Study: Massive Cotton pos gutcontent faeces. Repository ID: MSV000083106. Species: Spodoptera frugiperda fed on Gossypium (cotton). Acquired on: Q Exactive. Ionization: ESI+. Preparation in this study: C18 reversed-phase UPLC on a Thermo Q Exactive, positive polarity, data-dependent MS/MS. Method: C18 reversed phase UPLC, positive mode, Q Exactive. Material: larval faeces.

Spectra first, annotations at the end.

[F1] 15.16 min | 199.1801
(199.1803, 625) precursor
(186.8577, 41)
(157.1013, 64)
(134.9733, 40)
(118.9719, 41)
(115.9642, 78)
(100.0761, 260) C5H10NO+ (C6H13N lost)
(83.0861, 73) C6H11+
(74.0971, 999) C4H12N+
(72.0449, 37)
(51.9278, 33)
[F2] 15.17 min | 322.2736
(322.2742, 423) precursor
(299.0617, 188)
(281.0519, 73)
(276.1904, 56)
(261.2212, 115) C18H29O+ (C2H7NO lost)
(217.9762, 82)
(135.1167, 74) C10H15+
(121.1017, 71) C9H13+
(107.0859, 71) C8H11+
(95.0861, 62) C7H11+
(93.0707, 65) C7H9+
(81.0704, 61) C6H9+
(69.0704, 61) C5H9+
(67.0549, 82) C5H7+
(62.0607, 999) C2H8NO+
[F3] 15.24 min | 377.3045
(377.3052, 735) precursor
(359.2946, 133) C24H39O2+ (H2O lost)
(279.2320, 999) C18H31O2+ (C6H10O lost)
(261.2212, 996) C18H29O+
(243.2111, 262) C18H27+
(173.1324, 117) C13H17+
(161.1326, 206) C12H17+
(159.1168, 151) C12H15+
(149.1325, 167) C11H17+
(147.1167, 209) C11H15+
(145.1012, 125) C11H13+
(135.1172, 221) C10H15+
(133.1014, 160) C10H13+
(131.0857, 83) C10H11+
(121.1014, 318) C9H13+
(119.0858, 94) C9H11+
(117.0914, 205) C6H13O2+
(111.0807, 88)
(109.1016, 124) C8H13+
(107.0858, 182) C8H11+
(99.0810, 592) C6H11O+
(95.0860, 313) C7H11+
(93.0704, 200) C7H9+
(91.0547, 119) C7H7+
(81.0704, 279) C6H9+
(79.0548, 85) C6H7+
(71.0862, 662) C5H11+
(67.0550, 241) C5H7+
[F4] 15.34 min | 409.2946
(293.2112, 775) C18H29O3+
(275.2005, 999) C18H27O2+
(257.1897, 104)
(217.0299, 89)
(207.1375, 148)
(189.1275, 68) C13H17O+
(173.1324, 87) C13H17+
(171.1173, 69) C13H15+
(165.1272, 87) C11H17O+
(161.1327, 111) C12H17+
(159.1167, 85) C12H15+
(147.1170, 174) C11H15+
(145.1009, 80) C11H13+
(133.1012, 133) C10H13+
(121.1013, 96) C9H13+
(119.0859, 170) C9H11+
(113.0602, 193) C6H9O2+
(107.0857, 95) C8H11+
(105.0702, 105) C8H9+
(99.0809, 158) C6H11O+
(95.0860, 163) C7H11+
(95.0496, 346) C6H7O+
(93.0704, 123) C7H9+
(91.0547, 103) C7H7+
(81.0706, 139) C6H9+
(79.0548, 87) C6H7+
(71.0862, 214) C5H11+
(67.0549, 190) C5H7+
[F5] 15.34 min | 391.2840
(391.2845, 162) precursor
(350.2760, 93)
(341.2709, 119) C20H37O4+ (C4H2 lost)
(293.2119, 76) C18H29O3+ (C6H10O lost)
(275.2004, 999) C18H27O2+
(257.1899, 128) C18H25O+
(171.1171, 73) C13H15+
(161.1325, 58) C12H17+
(159.1171, 76) C12H15+
(147.1168, 153) C11H15+
(145.1013, 79) C11H13+
(133.1013, 220) C10H13+
(131.0860, 125) C10H11+
(123.0809, 48) C8H11O+
(121.1017, 89) C9H13+
(119.0857, 184) C9H11+
(113.0602, 69) C6H9O2+
(107.0858, 59) C8H11+
(105.0702, 169) C8H9+
(99.0810, 113) C6H11O+
(95.0860, 64) C7H11+
(95.0498, 70) C6H7O+
(93.0705, 78) C7H9+
(91.0547, 196) C7H7+
(81.0704, 149) C6H9+
(79.0549, 70) C6H7+
(71.0862, 218) C5H11+
(67.0549, 89) C5H7+
[F6] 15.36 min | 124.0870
(124.0872, 999) precursor
(110.9772, 41)
(107.0608, 186) C6H7N2+ (NH3 lost)
(97.0765, 133) C5H9N2+ (HCN lost)
(83.8733, 44)
(83.0610, 220) C4H7N2+ (C2H3N lost)
(81.0453, 80) C4H5N2+ (C2H5N lost)
(80.0501, 70) C5H6N+ (CH4N2 lost)
(56.0503, 42) C3H6N+ (C3H4N2 lost)
[F7] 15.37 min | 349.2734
(349.2734, 999) precursor
(345.7442, 13)
(331.2629, 38) C22H35O2+ (H2O lost)
(293.2110, 168) C18H29O3+ (C4H8 lost)
(289.2525, 13) C20H33O+ (C2H4O2 lost)
(281.2109, 11) C17H29O3+ (C5H8 lost)
(275.2010, 18) C18H27O2+ (C4H10O lost)
(271.9568, 11)
(263.2019, 13) C17H27O2+ (C5H10O lost)
(261.2205, 10)
(217.9010, 19)
(211.2054, 11) C14H27O+
(179.1432, 82) C12H19O+
(159.1170, 19) C12H15+
(149.1323, 15) C11H17+
(149.0235, 10)
(137.0962, 15) C9H13O+
(133.1013, 12) C10H13+
(123.0806, 141) C8H11O+
(121.1015, 20) C9H13+
(111.0808, 14) C7H11O+
(109.1016, 13) C8H13+
(107.0859, 18) C8H11+
(97.0653, 10) C6H9O+
(95.0860, 21) C7H11+
(83.0861, 17) C6H11+
(81.0704, 16) C6H9+
(69.0703, 12) C5H9+
[F8] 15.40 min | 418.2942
(382.0434, 48)
(182.0813, 999) C9H12NO3+
(165.0547, 716) C9H9O3+
(147.0441, 63) C9H7O2+
(136.0758, 995) C8H10NO+
(123.0442, 68) C7H7O2+
(119.0494, 42) C8H7O+
(83.0546, 38)
(81.0706, 51) C6H9+
(76.0879, 45)
(57.0606, 37)
[F9] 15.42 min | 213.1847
(213.1851, 95) precursor
(195.1745, 453) C13H23O+ (H2O lost)
(177.1639, 999) C13H21+ (2 H2O lost)
(149.1327, 58) C11H17+ (C2H8O2 lost)
(148.9434, 50)
(139.1119, 200) C9H15O+ (C4H10O lost)
(137.1326, 75) C10H17+ (C3H8O2 lost)
(135.1169, 188) C10H15+ (C3H10O2 lost)
(130.9334, 67)
(125.0963, 217) C8H13O+ (C5H12O lost)
(123.1171, 103) C9H15+ (C4H10O2 lost)
(121.1016, 483)
(111.1172, 329) C8H15+
(111.0808, 301) C7H11O+
(109.1016, 178) C8H13+
(107.0860, 287) C8H11+
(97.1017, 502) C7H13+
(97.0653, 78) C6H9O+
(95.0862, 238) C7H11+
(93.0704, 117) C7H9+
(88.0763, 77)
(85.1019, 79) C6H13+
(83.0861, 519) C6H11+
(81.0705, 125) C6H9+
(71.0862, 170) C5H11+
(69.0705, 591) C5H9+
(57.0707, 86) C4H9+
(55.0550, 144) C4H7+
[F10] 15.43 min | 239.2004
(239.2008, 110) precursor
(221.1902, 999) C15H25O+ (H2O lost)
(203.1796, 952) C15H23+ (2 H2O lost)
(165.1639, 113) C12H21+ (C3H6O2 lost)
(165.1279, 62) C11H17O+ (C4H10O lost)
(163.1481, 203) C12H19+ (C3H8O2 lost)
(161.1327, 214) C12H17+ (C3H10O2 lost)
(149.1326, 119) C11H17+ (C4H10O2 lost)
(147.1169, 272)
(139.1120, 96) C9H15O+
(137.1328, 92) C10H17+
(135.1171, 77) C10H15+
(133.1014, 133)
(125.0965, 108) C8H13O+
(123.1171, 356) C9H15+
(121.1016, 117) C9H13+
(111.1173, 175) C8H15+
(111.0809, 116) C7H11O+
(109.1016, 393) C8H13+
(107.0861, 153) C8H11+
(105.0704, 96) C8H9+
(97.1018, 311) C7H13+
(95.0860, 342) C7H11+
(93.0706, 69) C7H9+
(83.0860, 176) C6H11+
(81.0705, 260) C6H9+
(69.0706, 238) C5H9+
(55.0550, 96) C4H7+
[F11] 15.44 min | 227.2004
(227.2005, 122) precursor
(209.1901, 609) C14H25O+ (H2O lost)
(191.1795, 999) C14H23+ (2 H2O lost)
(153.1276, 211) C10H17O+ (C4H10O lost)
(151.1480, 76) C11H19+ (C3H8O2 lost)
(149.1326, 139) C11H17+ (C3H10O2 lost)
(139.1118, 216) C9H15O+ (C5H12O lost)
(137.1324, 79) C10H17+ (C4H10O2 lost)
(135.1170, 341)
(125.1326, 123) C9H17+
(125.0964, 178) C8H13O+
(123.1171, 93) C9H15+
(121.1014, 264) C9H13+
(111.1172, 300) C8H15+
(111.0808, 228) C7H11O+
(109.1016, 222) C8H13+
(107.0860, 162) C8H11+
(97.1017, 540) C7H13+
(97.0653, 78) C6H9O+
(95.0860, 289) C7H11+
(93.0704, 72) C7H9+
(85.1018, 149) C6H13+
(83.0861, 413) C6H11+
(81.0705, 167) C6H9+
(71.0862, 197) C5H11+
(69.0706, 557) C5H9+
(57.0706, 246) C4H9+
(55.0549, 167) C4H7+
[F12] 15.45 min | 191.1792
(191.1795, 999) precursor
(173.0742, 107)
(168.0547, 21)
(163.1481, 36) C12H19+ (C2H4 lost)
(149.1327, 155) C11H17+ (C3H6 lost)
(148.0424, 24)
(146.0640, 17)
(135.1171, 446) C10H15+ (C4H8 lost)
(123.1173, 42) C9H15+ (C5H8 lost)
(121.1014, 404) C9H13+ (C5H10 lost)
(109.1016, 207) C8H13+ (C6H10 lost)
(107.0859, 253) C8H11+ (C6H12 lost)
(105.9635, 28)
(97.1018, 61) C7H13+ (C7H10 lost)
(96.9957, 77)
(95.0861, 189) C7H11+ (C7H12 lost)
(93.0703, 121) C7H9+ (C7H14 lost)
(91.0549, 20) C7H7+
(83.0861, 73) C6H11+
(81.0705, 71) C6H9+
(79.0548, 23) C6H7+
(78.9854, 49)
(71.0610, 190)
(69.0706, 94) C5H9+
(69.0453, 35)
(67.0548, 25) C5H7+
(57.0705, 20) C4H9+
(55.0549, 36) C4H7+
[F13] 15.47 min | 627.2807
(627.2815, 999) precursor
(609.2709, 798) C35H37N4O6+ (H2O lost)
(591.2611, 183) C35H35N4O5+ (2 H2O lost)
(583.2931, 78) C34H39N4O5+ (CO2 lost)
(565.2812, 185) C34H37N4O4+ (CH2O3 lost)
(549.2493, 38)
(540.2705, 35)
(539.2654, 699) C32H35N4O4+ (C3H4O3 lost)
(538.2577, 392) C29H36N3O7+ (C6H3N lost)
(536.2424, 348) C29H34N3O7+ (C6H5N lost)
(533.2551, 344)
(531.2405, 45)
(523.2335, 45)
(521.2172, 29)
(515.2445, 48)
(505.2624, 28)
(495.2748, 54)
(492.2509, 54) C28H34N3O5+
(491.2434, 32) C30H35O6+
(477.2287, 56)
(466.2376, 43)
(465.2280, 166) C28H33O6+
(460.2256, 40)
(451.2126, 104)
(421.2401, 41)
(333.2033, 199) C15H29N2O6+
(317.2085, 31)
(315.1925, 48) C15H27N2O5+
[F14] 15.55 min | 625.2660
(625.2655, 999) precursor
(581.2763, 238) C34H37N4O5+ (CO2 lost)
(579.2606, 131) C34H35N4O5+ (CH2O2 lost)
(565.2450, 101) C33H33N4O5+ (C2H4O2 lost)
(553.2812, 143) C33H37N4O4+ (C2O3 lost)
(552.2369, 242) C32H32N4O5+•
(551.2299, 70) C32H31N4O5+ (C3H6O2 lost)
(547.2341, 28) C33H31N4O4+ (C2H6O3 lost)
(538.2573, 75)
(537.2505, 39) C32H33N4O4+ (C3H4O3 lost)
(523.2318, 30) C28H33N3O7+•
(521.2541, 41)
(509.5580, 22)
(508.2473, 63)
(507.2372, 25) C28H33N3O6+•
(493.2605, 30)
(480.2503, 24)
(480.2153, 34)
(479.2092, 112) C29H27N4O3+
(465.2292, 66)
(465.1919, 20)
(451.2130, 69)
(435.2184, 48)
(407.2226, 26) C26H31O4+
(255.1984, 18)
(246.0080, 22)
(230.7460, 21)
(218.0160, 34)
[F15] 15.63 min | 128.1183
(128.1185, 176) precursor
(113.0639, 33)
(111.0920, 999) C6H11N2+ (NH3 lost)
(100.0872, 123) C4H10N3+ (C2H4 lost)
(86.0605, 193)
(85.0765, 87) C4H9N2+ (C2H5N lost)
(84.0561, 50) C3H6N3+ (C3H8 lost)
(70.0657, 233) C4H8N+ (C2H6N2 lost)
(58.0658, 158) C3H8N+ (C3H6N2 lost)
[F16] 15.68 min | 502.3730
(485.3469, 478) C27H49O7+ (NH3 lost)
(443.2563, 223)
(359.2064, 490) C18H31O7+
(335.2554, 78)
(291.2314, 336)
(260.7840, 63)
(247.2061, 233) C17H27O+
(216.0353, 166)
(209.1172, 152) C12H17O3+
(197.1019, 65) C7H17O6+
(184.0730, 117) C9H12O4+•
(177.1125, 130)
(165.0912, 284) C10H13O2+
(163.0153, 318)
(147.9475, 63)
(147.0800, 137) C10H11O+
(133.0861, 566)
(125.0001, 211)
(121.0649, 385) C8H9O+
(120.0488, 65)
(95.0859, 74) C7H11+
(89.0602, 768)
(87.0448, 86) C4H7O2+
(86.0970, 999)
(85.1016, 258) C6H13+
(71.0862, 281) C5H11+
(71.0735, 108)
(57.0705, 79) C4H9+
[F17] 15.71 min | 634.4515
(634.4552, 157) precursor
(617.4260, 234) C33H61O10+ (NH3 lost)
(562.7712, 33)
(491.2869, 42) C24H43O10+ (piece *c1ccc(OCCOCCOCCOCCOCCOCCOCCOCCOCCO)cc1)
(338.2382, 71)
(337.2359, 63)
(335.2572, 98)
(291.2319, 439) C19H31O2+ (piece *CCOCCOc1ccc(CCCCCCCCC)cc1)
(279.1594, 35)
(273.2206, 38)
(247.2052, 305)
(235.1327, 47)
(221.1381, 51) C10H21O5+ (piece *CCOCCOCCOCCOCCO)
(209.1170, 55) C12H17O3+
(177.1122, 260) C8H17O4+ (piece *CCOCCOCCOCCO)
(175.0962, 47) C8H15O4+
(165.0910, 195) C10H13O2+
(149.0963, 67) C10H13O+
(147.0806, 126) C10H11O+
(133.0861, 723) C6H13O3+ (piece *CCOCCOCCO)
(131.0704, 65) C6H11O3+
(121.0651, 154) C8H9O+
(120.8772, 33)
(89.0603, 999) C4H9O2+ (piece *CCOCCO)
(87.0446, 179) C4H7O2+
(85.1018, 226) C6H13+ (piece *CCCCCC)
(71.0862, 396) C5H11+ (piece *CCCCC)
(57.0706, 130) C4H9+ (piece *CCCC)
[F18] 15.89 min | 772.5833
(772.5870, 47) precursor
(631.5662, 225) C41H75O4+
(460.5213, 31)
(221.2043, 31)
(198.0889, 304) C6H17NO4P+
(184.0734, 999) C5H15NO4P+
(124.9998, 32)
(100.1126, 30)
(95.0859, 31)
(86.0969, 55) C5H12N+
(83.0861, 40) C6H11+
[F19] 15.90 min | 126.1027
(126.1028, 999) precursor
(109.0762, 186) C6H9N2+ (NH3 lost)
(99.0921, 36) C5H11N2+ (HCN lost)
(96.0235, 36)
(86.0842, 60)
(85.0765, 146) C4H9N2+ (C2H3N lost)
(83.0860, 40)
(83.0608, 67) C4H7N2+ (C2H5N lost)
(81.0453, 34) C4H5N2+ (C2H7N lost)
(72.9809, 32)
(70.0657, 65) C4H8N+ (C2H4N2 lost)
(68.9613, 34)
(68.0501, 253) C4H6N+ (C2H6N2 lost)
(59.0611, 266) C2H7N2+ (C4H5N lost)
[F20] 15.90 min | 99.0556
(99.0557, 999) precursor
(88.9543, 19)
(82.0657, 215)
(81.0453, 97) C4H5N2+ (H2O lost)
(76.9634, 20)
(73.8760, 23)
(72.0451, 106) C3H6NO+ (HCN lost)
(58.0658, 78)
(58.0294, 134) C2H4NO+ (C2H3N lost)
(57.0454, 112) C2H5N2+ (C2H2O lost)
(56.0502, 321) C3H6N+ (HNCO lost)

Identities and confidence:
F1 (199.1801): Ion C11H23N2O+, likely [M+H]+ of C11H22N2O; structure open. Class: Organic carbonic acids and derivatives. Estimated probability 0.94.
Candidates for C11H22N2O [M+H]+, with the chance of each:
- 3-cyclohexyl-1,1-diethylurea, CCN(CC)C(=O)NC1CCCCC1: 0.20
- none of these: 0.80
F2 (322.2736): Level 3: NAE 18:3 | C20H35NO2 | [M+H]+.
F3 (377.3045): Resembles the [M+H]+ spectrum of FA 18:3 amide of norvaline (m/z 378.3003); the precursor differs by +CH -N. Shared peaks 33, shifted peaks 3. Likely C24H40O3, observed as [M+H]+. The scaffold is a hypothesis.
F4 (409.2946): Ion formula C24H41O5+; adduct and structure open. Estimated probability 0.95.
F5 (391.2840): Ion formula C24H39O4+; adduct and structure open. Estimated probability 0.94.
F6 (124.0870): Ion formula C6H10N3+; adduct and structure open.
F7 (349.2734): Ion formula C22H37O3+; adduct and structure open. Estimated probability 0.99.
F8 (418.2942): Ion C25H40NO4+, likely [M+H]+ of C25H39NO4; structure open. Class: Carboxylic acids and derivatives. Estimated probability 0.97.
F9 (213.1847): Ion formula C13H25O2+; adduct and structure open. Estimated probability 1.00.
Candidates, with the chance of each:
- 13-Hydroxytridecanoic acid, O=C(O)CCCCCCCCCCCCO as [M+H-H2O]+: 0.04
- delta-Tridecalactone, CCCCCCCCC1CCCC(=O)O1 as [M+H]+: 0.04
- 8-hydroxytridecanoic acid, CCCCCC(O)CCCCCCC(=O)O as [M+H-H2O]+: 0.03
- none of these: 0.89
F10 (239.2004): Ion formula C15H27O2+; adduct and structure open.
F11 (227.2004): Ion formula C14H27O2+; adduct and structure open.
F12 (191.1792): Ion formula C14H23+; adduct and structure open. Estimated probability 1.00.
F13 (627.2807): Ion C35H39N4O7+, likely [M+H]+ of C35H38N4O7; structure open. Class: Tetrapyrroles and derivatives.
F14 (625.2660): Ion C35H37N4O7+, likely [M+H]+ of C35H36N4O7; structure open. Class: Tetrapyrroles and derivatives. Estimated probability 0.96.
F15 (128.1183): Ion formula C6H14N3+; adduct and structure open. Estimated probability 1.00.
Candidates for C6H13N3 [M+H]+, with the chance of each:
- 3-(3-aminopropylamino)propanenitrile, N#CCCNCCCN: 0.10
- (2-methyl-1,4,5,6-tetrahydropyrimidin-6-yl)methanamine, CC1=NCCC(CN)N1: 0.06
- none of these: 0.84
F16 (502.3730): Ion formula C27H52NO7+; adduct and structure open.
F17 (634.4515): C33H60O10, seen as [M+NH4]+. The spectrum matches Nonoxynol-9, CCCCCCCCCc1ccc(OCCOCCOCCOCCOCCOCCOCCOCCOCCO)cc1 (MSI level 2). Compound class: Benzenoids / Phenol ethers.
F18 (772.5833): Ion formula C43H83NO8P+; adduct and structure open. Class: Glycerophospholipids. Estimated probability 1.00.
F19 (126.1027): Ion formula C6H12N3+; adduct and structure open. Estimated probability 1.00.
F20 (99.0556): Ion formula C4H7N2O+; adduct and structure open.
